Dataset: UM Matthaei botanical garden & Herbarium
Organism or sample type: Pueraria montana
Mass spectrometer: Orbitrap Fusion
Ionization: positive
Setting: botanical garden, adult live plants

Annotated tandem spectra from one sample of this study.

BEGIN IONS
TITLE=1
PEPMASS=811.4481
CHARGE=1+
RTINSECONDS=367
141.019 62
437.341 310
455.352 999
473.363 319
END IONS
Fragments: 473.363 C30H49O4+, 455.352 C30H47O3+, 437.341 C30H45O2+, 141.019 C6H5O4+. C42H67O15+; most likely C42H66O15 as [M+H]+. No structure assigned. Estimated probability 0.92.
Candidates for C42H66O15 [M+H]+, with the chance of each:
Azukisaponin III, CC1(C(=O)O)CCC2(C)CCC3(C)C(=CCC4C5(C)CCC(OC6OC(C(=O)O)C(O)C(O)C6OC6OC(CO)C(O)C(O)C6O)C(C)(CO)C5CCC43C)C2C1, p=0.10
not listed, p=0.90

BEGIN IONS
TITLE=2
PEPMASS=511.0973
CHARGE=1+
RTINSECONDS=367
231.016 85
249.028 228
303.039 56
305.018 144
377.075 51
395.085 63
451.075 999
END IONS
No annotation.

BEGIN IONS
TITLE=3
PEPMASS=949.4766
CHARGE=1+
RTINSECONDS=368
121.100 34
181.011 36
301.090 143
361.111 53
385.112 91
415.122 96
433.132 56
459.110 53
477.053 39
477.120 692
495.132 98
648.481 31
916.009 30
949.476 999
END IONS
C47H74NaO18+; most likely C47H74O18 as [M+Na]+. No structure assigned. Estimated probability 0.97.

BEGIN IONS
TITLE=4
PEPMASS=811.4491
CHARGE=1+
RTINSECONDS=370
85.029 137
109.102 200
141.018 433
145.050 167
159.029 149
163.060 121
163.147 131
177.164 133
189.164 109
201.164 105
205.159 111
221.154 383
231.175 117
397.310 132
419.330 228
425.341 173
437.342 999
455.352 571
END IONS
Level 3: related to the [M+H]+ ion of (3beta,5xi,9xi)-3-{[2-O-(beta-D-Glucopyranosyl)-beta-D-glucopyranosyl]oxy}-23-hydroxyolean-12-en-28-oic acid, CC1(C)CCC2(C(=O)O)CCC3(C)C(=CCC4C5(C)CCC(OC6OC(CO)C(O)C(O)C6OC6OC(CO)C(O)C(O)C6O)C(C)(CO)C5CCC43C)C2C1, with +O -H2 (+13.9793 Da). (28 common, 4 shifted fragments) Formula C42H66O15, [M+H]+. The formula is firmer than the structure.

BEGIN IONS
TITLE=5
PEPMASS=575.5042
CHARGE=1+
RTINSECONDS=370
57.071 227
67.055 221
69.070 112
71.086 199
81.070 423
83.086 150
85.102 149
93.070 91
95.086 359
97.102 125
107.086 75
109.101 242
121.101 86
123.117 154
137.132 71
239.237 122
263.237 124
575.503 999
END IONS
C37H67O4+; most likely C37H68O5 as [M+H-H2O]+. No structure assigned. Estimated probability 0.94.

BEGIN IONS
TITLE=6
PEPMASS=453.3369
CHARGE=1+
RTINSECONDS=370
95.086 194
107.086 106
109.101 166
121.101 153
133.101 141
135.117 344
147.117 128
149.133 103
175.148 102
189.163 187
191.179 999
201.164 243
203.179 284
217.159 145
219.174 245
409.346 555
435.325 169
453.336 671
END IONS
Peaks explained: 409.346 C29H45O+, 219.174 C15H23O+, 203.179 C15H23+, 201.164 C15H21+, 191.179 C14H23+, 135.117 C10H15+. Ion formula C30H45O3+; adduct and structure open. Estimated probability 1.00.

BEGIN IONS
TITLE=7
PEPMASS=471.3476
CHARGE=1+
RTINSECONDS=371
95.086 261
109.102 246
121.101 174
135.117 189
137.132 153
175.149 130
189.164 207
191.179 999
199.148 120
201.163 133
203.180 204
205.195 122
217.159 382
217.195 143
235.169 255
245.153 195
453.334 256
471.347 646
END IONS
C30H47O4+; most likely C30H46O4 as [M+H]+. No structure assigned. Estimated probability 0.81.

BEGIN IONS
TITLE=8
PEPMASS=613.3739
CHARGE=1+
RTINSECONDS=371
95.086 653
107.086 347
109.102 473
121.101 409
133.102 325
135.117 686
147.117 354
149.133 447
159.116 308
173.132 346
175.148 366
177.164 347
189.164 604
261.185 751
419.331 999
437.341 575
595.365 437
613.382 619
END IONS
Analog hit: a known compound | CC(=O)OCC1(C)C(OC(C)=O)CCC2(C)CC3CCC4C(=CC(=O)C5C(C)(C)C(OC(C)=O)CCC45C)CC3(C)CC21 | [M+H]+ | delta +13.9793 | +O -H2. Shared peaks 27, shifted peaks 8. Formula C36H52O8, [M+H]+. Most simply CH2 oxidized to a carbonyl, position undetermined. The scaffold is a hypothesis.

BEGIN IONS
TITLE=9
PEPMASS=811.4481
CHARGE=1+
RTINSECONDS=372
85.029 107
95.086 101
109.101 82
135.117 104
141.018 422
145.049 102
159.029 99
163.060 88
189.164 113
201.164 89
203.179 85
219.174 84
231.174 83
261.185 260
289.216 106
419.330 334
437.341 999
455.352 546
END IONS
Main product ions: 455.352 C30H47O3+, 437.341 C30H45O2+, 419.330 C30H43O+, 141.018 C6H5O4+. C42H67O15+; most likely C42H66O15 as [M+H]+. No structure assigned. Estimated probability 0.81.
Candidates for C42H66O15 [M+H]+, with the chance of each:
Azukisaponin III, CC1(C(=O)O)CCC2(C)CCC3(C)C(=CCC4C5(C)CCC(OC6OC(C(=O)O)C(O)C(O)C6OC6OC(CO)C(O)C(O)C6O)C(C)(CO)C5CCC43C)C2C1, p=0.12
not listed, p=0.88

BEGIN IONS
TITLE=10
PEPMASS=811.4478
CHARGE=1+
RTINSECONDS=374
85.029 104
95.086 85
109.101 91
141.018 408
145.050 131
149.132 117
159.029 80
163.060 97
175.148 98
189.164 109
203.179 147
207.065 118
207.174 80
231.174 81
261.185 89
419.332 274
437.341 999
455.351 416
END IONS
Main product ions: 455.351 C30H47O3+, 437.341 C30H45O2+, 203.179 C15H23+, 141.018 C6H5O4+. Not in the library, but it fragments like (3beta,5xi,9xi)-3-{[2-O-(beta-D-Glucopyranosyl)-beta-D-glucopyranosyl]oxy}-23-hydroxyolean-12-en-28-oic acid (CC1(C)CCC2(C(=O)O)CCC3(C)C(=CCC4C5(C)CCC(OC6OC(CO)C(O)C(O)C6OC6OC(CO)C(O)C(O)C6O)C(C)(CO)C5CCC43C)C2C1) offset by +13.9793 = +O -H2. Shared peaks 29, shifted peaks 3. Formula C42H66O15, [M+H]+. Treat the relationship as a lead only.

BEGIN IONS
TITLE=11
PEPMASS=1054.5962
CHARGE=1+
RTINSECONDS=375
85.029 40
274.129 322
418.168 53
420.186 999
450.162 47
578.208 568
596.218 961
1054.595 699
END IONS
Not annotated.

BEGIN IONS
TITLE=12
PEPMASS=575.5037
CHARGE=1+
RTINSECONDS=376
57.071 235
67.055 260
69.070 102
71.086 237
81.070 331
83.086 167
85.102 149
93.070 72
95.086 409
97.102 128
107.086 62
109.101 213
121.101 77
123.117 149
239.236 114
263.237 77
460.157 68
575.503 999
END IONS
Fragment formulas: 95.086 C7H11+, 81.070 C6H9+. Ion formula C37H67O4+; adduct and structure open. Estimated probability 1.00.

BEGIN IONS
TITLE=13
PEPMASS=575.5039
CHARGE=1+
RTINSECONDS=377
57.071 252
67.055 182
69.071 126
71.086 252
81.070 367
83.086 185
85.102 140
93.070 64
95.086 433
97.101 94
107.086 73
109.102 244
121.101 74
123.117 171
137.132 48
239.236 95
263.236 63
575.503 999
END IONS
Peaks explained: 95.086 C7H11+, 81.070 C6H9+. C37H67O4+; most likely C37H68O5 as [M+H-H2O]+. No structure assigned. Class: Glycerolipids. Estimated probability 0.95.

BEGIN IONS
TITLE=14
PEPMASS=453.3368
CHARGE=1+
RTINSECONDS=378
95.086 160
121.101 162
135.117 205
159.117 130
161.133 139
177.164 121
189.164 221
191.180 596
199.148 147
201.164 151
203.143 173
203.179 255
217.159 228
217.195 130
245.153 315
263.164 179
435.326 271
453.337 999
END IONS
Ion formula C30H45O3+; adduct and structure open. Estimated probability 1.00.

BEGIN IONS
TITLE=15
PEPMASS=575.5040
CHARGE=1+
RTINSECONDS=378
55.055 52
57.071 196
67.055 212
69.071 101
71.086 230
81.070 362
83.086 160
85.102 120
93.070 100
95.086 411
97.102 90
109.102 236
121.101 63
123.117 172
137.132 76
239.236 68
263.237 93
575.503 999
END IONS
Main product ions: 95.086 C7H11+, 81.070 C6H9+. Ion formula C37H67O4+; adduct and structure open. Class: Glycerolipids. Estimated probability 1.00.

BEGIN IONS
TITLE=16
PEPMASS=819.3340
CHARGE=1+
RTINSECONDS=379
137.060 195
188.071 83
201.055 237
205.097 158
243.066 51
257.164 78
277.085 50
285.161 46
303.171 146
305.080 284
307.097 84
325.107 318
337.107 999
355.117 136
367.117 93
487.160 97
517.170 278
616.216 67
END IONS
Unknown.

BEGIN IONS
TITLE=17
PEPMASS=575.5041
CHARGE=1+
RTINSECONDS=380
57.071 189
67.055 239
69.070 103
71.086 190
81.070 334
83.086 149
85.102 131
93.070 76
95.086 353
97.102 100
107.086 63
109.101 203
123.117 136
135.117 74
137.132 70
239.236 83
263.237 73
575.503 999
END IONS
C37H67O4+; most likely C37H68O5 as [M+H-H2O]+. No structure assigned. Class: Glycerolipids. Estimated probability 0.95.

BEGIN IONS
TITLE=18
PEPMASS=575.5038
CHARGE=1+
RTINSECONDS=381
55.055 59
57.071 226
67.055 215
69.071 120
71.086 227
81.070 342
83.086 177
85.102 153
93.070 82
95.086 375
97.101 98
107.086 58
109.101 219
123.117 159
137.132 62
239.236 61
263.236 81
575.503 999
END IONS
C37H67O4+; most likely C37H68O5 as [M+H-H2O]+. No structure assigned. Class: Glycerolipids. Estimated probability 0.95.

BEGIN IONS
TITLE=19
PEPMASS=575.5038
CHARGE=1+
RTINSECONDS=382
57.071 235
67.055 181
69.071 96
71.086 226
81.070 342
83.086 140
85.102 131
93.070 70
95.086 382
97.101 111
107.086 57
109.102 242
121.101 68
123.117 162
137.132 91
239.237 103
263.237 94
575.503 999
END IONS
Fragments: 95.086 C7H11+, 81.070 C6H9+. C37H67O4+; most likely C37H68O5 as [M+H-H2O]+. No structure assigned. Class: Glycerolipids. Estimated probability 0.95.

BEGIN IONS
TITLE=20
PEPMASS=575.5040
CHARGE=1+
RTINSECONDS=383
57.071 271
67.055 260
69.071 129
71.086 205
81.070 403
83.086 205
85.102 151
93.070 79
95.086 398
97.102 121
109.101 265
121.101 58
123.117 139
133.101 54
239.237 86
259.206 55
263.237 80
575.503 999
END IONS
C37H67O4+; most likely C37H68O5 as [M+H-H2O]+. No structure assigned. Class: Glycerolipids. Estimated probability 0.95.

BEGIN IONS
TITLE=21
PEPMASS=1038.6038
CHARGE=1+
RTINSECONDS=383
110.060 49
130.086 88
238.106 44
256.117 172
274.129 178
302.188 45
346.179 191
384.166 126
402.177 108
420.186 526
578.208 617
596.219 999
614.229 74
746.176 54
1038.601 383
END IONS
Unassigned.

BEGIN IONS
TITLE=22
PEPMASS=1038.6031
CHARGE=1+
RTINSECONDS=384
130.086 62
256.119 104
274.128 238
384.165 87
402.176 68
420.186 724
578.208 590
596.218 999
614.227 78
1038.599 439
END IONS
No annotation.

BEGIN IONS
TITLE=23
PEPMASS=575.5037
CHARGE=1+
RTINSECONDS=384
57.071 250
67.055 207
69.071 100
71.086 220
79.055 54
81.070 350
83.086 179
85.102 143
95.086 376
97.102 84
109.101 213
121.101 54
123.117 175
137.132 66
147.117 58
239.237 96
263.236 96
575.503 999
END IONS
C37H67O4+; most likely C37H68O5 as [M+H-H2O]+. No structure assigned. Class: Glycerolipids. Estimated probability 0.95.

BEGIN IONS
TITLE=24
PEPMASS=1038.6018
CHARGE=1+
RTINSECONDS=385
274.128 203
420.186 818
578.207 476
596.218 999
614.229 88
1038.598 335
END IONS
Unassigned.

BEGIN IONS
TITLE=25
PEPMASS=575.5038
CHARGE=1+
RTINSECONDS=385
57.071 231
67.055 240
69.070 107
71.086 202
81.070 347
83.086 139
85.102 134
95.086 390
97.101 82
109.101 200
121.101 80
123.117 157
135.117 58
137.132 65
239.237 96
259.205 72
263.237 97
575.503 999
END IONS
C37H67O4+; most likely C37H68O5 as [M+H-H2O]+. No structure assigned. Class: Glycerolipids. Estimated probability 0.94.

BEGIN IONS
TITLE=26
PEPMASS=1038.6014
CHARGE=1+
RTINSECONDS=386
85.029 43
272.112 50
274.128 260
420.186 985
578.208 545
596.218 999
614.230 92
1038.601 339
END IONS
Unassigned.

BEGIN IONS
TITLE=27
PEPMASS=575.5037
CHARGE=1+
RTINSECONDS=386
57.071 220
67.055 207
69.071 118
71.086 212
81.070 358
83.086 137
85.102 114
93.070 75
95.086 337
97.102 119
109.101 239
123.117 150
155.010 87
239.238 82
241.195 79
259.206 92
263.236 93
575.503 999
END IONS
Assigned ions: 109.101 C8H13+, 95.086 C7H11+, 81.070 C6H9+, 71.086 C5H11+, 67.055 C5H7+, 57.071 C4H9+. C37H67O4+; most likely C37H68O5 as [M+H-H2O]+. No structure assigned. Class: Glycerolipids. Estimated probability 0.94.

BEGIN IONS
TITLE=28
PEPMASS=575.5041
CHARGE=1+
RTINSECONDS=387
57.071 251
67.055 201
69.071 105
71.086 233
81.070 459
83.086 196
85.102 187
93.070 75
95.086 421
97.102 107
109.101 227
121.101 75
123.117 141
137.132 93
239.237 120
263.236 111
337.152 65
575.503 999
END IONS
Fragment formulas: 109.101 C8H13+, 95.086 C7H11+, 81.070 C6H9+, 71.086 C5H11+, 67.055 C5H7+, 57.071 C4H9+. C37H67O4+; most likely C37H68O5 as [M+H-H2O]+. No structure assigned. Class: Glycerolipids. Estimated probability 0.94.

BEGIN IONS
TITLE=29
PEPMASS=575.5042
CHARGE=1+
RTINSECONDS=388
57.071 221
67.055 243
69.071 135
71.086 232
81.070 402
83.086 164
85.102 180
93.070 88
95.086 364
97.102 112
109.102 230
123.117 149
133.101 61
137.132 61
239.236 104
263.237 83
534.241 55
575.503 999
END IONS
C37H67O4+; most likely C37H68O5 as [M+H-H2O]+. No structure assigned. Class: Glycerolipids. Estimated probability 0.95.
